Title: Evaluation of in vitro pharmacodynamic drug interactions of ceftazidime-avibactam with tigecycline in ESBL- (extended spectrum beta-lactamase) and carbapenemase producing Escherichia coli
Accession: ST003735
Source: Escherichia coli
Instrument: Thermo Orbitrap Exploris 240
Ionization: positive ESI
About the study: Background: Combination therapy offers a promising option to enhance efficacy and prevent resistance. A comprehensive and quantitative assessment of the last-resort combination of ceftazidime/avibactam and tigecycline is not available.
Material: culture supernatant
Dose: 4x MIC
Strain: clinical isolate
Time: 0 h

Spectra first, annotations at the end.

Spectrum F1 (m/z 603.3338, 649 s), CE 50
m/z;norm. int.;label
72.0806;92;C4H10N+
84.0444;76;C4H6NO+
84.0807;1000;C5H10N+
86.0964;56;C5H12N+
101.1074;38;
102.0545;76;C4H8NO2+
129.1021;336;C6H13N2O+
138.1281;32;
183.1491;59;C10H19N2O+
210.1609;36;
217.0822;75;
245.0766;69;C9H13N2O6+
343.1976;42;C15H27N4O5+
Spectrum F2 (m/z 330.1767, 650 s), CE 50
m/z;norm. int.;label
70.0650;728;C4H8N+
82.0650;123;C5H8N+
84.0443;98;C4H6NO+
84.0806;69;C5H10N+
96.0806;1000;C6H10N+
98.0962;202;C6H12N+
110.0597;98;C6H8NO+
112.0865;57;C5H10N3+
114.0068;36;
124.0760;63;C7H10NO+
128.0706;67;C6H10NO2+
141.1024;167;C7H13N2O+ (C6H11N3O4 lost)
142.0859;45;C7H12NO2+ (C6H12N4O3 lost)
148.1635;38;
157.1446;53;C7H17N4+ (C6H7NO5 lost)
175.1187;84;C6H15N4O2+ (C7H9NO3 lost)
271.1277;284;C12H19N2O5+ (CH5N3 lost)
313.1498;88;C13H21N4O5+ (NH3 lost)
330.1772;197;C13H24N5O5+ (precursor)
Spectrum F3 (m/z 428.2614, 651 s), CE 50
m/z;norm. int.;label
70.0650;1000;C4H8N+
72.0807;199;C4H10N+
112.0869;44;C5H10N3+
115.0866;47;C5H11N2O+
116.0707;52;C5H10NO2+
127.0866;99;C6H11N2O+
140.0818;44;C6H10N3O+
152.0822;41;C7H10N3O+
155.0815;34;
158.0921;42;C6H12N3O2+
175.1192;75;C6H15N4O2+
212.1400;47;C10H18N3O2+
255.1449;170;C11H19N4O3+ (C7H15N3O2 lost)
312.1650;103;
428.2614;300;C18H34N7O5+ (precursor)

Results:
F1 (603.3338): C26H47N6O10+; most likely C26H46N6O10 as [M+H]+. No structure assigned.
F2 (330.1767): Tentative composition C13H24N5O5+.
F3 (428.2614): C18H34N7O5+; most likely C18H33N7O5 as [M+H]+. No structure assigned. Class: Polypeptides.
Chance of each structure for C18H33N7O5 [M+H]+: 0.11 CC(C)C(N)C(=O)NCC(=O)N1CCCC1C(=O)NC(CCCNC(=N)N)C(=O)O (in silico) | 0.89 something else
